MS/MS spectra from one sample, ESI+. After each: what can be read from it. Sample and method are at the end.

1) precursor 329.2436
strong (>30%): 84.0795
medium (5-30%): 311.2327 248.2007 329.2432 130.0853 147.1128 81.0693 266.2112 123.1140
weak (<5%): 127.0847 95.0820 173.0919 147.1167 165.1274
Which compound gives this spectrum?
C17H33N2O4+; most likely C17H32N2O4 as [M+H]+. No structure assigned. Class: Carboxylic acids and derivatives. It comes off at 9.3 min.
Assigned peaks: 81.0693 = C6H9+ | 84.0795 = C5H10N+ | 130.0853 = C6H12NO2+ | 147.1128 = C6H15N2O2+ | 248.2007 = C16H26NO+ loss of CH7NO3 | 266.2112 = C16H28NO2+ loss of CH5NO2 | 311.2327 = C17H31N2O3+ loss of H2O | 329.2432 = C17H33N2O4+ (precursor)

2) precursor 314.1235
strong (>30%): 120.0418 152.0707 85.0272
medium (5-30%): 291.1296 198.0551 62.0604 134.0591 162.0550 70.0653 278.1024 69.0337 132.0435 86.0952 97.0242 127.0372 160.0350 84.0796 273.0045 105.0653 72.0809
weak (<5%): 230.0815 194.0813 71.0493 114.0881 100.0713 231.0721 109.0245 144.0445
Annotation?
C14H20NO7+; most likely C14H19NO7 as [M+H]+. No structure assigned. It comes off at 9.4 min.
Assigned peaks: 62.0604 = C2H8NO+ | 69.0337 = C4H5O+ | 70.0653 = C4H8N+ | 72.0809 = C4H10N+ | 84.0796 = C5H10N+ | 85.0272 = C4H5O2+ | 86.0952 = C5H12N+ | 132.0435 = C8H6NO+ | 134.0591 = C8H8NO+ | 152.0707 = C8H10NO2+ | 162.0550 = C9H8NO2+ | 194.0813 = C10H12NO3+ | 198.0551 = C12H8NO2+
Candidates for C14H19NO7 [M+H]+, with the chance of each: 13% COC(=O)c1ccccc1NC1OC(CO)C(O)C(O)C1O (in silico) | 87% other

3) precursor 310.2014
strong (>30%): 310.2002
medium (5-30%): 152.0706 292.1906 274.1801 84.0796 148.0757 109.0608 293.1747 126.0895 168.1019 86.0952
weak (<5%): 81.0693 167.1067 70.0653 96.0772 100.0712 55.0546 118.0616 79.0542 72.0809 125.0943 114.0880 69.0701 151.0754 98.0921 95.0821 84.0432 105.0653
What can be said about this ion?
Composition C17H28NO4+; not identified further. It comes off at 9.4 min.
Assigned peaks: 55.0546 = C4H7+ | 69.0701 = C5H9+ | 70.0653 = C4H8N+ | 72.0809 = C4H10N+ | 79.0542 = C6H7+ | 81.0693 = C6H9+ | 84.0432 = C4H6NO+ | 84.0796 = C5H10N+ | 86.0952 = C5H12N+ | 148.0757 = C9H10NO+ | 151.0754 = C9H11O2+ | 152.0706 = C8H10NO2+ | 167.1067 = C10H15O2+ | 168.1019 = C9H14NO2+ | 274.1801 = C17H24NO2+ loss of 2 H2O | 292.1906 = C17H26NO3+ loss of H2O | 310.2002 = C17H28NO4+ (precursor)

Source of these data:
Organism: Caenorhabditis elegans
MS platform: Q Exactive HF
Sample metadata: genotype: cest-33 mutant; material: spent medium (exo-metabolome); method: positive ion mode
Title: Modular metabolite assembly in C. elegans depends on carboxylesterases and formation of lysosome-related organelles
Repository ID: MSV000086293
